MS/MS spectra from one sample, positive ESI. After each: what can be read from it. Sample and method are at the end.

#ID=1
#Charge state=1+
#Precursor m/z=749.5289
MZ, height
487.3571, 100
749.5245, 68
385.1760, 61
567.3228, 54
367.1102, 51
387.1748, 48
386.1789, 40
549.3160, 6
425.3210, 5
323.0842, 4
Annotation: No annotation. tR 716 s.

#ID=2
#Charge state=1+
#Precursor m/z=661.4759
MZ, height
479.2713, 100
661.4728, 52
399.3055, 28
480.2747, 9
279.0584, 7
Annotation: Unknown. tR 724 s.

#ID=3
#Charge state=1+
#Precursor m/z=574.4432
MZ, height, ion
574.4410, 100, precursor
334.2336, 27, C18H33NNaO3+
335.2367, 4, 
391.2204, 2, 
392.2227, 2, 
348.2502, 2, C21H34NO3+
Annotation: Ion C33H61NNaO5+, likely [M+Na]+ of C33H61NO5; structure open. tR 754 s.
Ranked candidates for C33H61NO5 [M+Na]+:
  CC(C)CCCCCCCC=CCCC(=O)OC(CCCCCCCCCCC(C)C)CC(=O)NCC(=O)O: 0.24
  2-[8-[(Z)-pentadec-9-enoyl]oxyhexadecanoylamino]acetic acid, CCCCCC=CCCCCCCCC(=O)OC(CCCCCCCC)CCCCCCC(=O)NCC(=O)O: 0.13
  none of these: 0.63

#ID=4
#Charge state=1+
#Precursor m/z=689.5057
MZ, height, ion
689.5031, 100, precursor
449.2957, 72, C23H42N2NaO5+
450.2986, 16, 
Annotation: Ion C38H70N2NaO7+, likely [M+Na]+ of C38H70N2O7; structure open. tR 762 s.
Ranked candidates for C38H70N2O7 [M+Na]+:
  COC(=O)C(CO)NC(=O)CNC(=O)CC(CCCCCCCCCCCC(C)C)OC(=O)CCC=CCCCCCCCC(C)C: 0.30
  CCCCCC=CCCCCCCCC(=O)OC(CCCCCCCCC)CCCCCCCC(=O)NCC(=O)NC(CO)C(=O)O: 0.12
  CC(C)CCCCCCCC=CCCC(=O)OC(CCCCCCCCCCCC(C)C)CC(=O)NCCC(=O)NC(CO)C(=O)O (in silico): 0.04
  none of these: 0.54

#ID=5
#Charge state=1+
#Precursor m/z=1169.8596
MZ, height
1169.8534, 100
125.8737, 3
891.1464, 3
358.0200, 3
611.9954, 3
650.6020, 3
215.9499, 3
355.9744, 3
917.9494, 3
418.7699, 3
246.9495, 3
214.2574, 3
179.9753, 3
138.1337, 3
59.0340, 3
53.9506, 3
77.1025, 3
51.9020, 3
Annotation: No confident match or formula. tR 766 s.

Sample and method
Source given for the study: environmental samples
Instrument: LTQ Orbitrap Elite
This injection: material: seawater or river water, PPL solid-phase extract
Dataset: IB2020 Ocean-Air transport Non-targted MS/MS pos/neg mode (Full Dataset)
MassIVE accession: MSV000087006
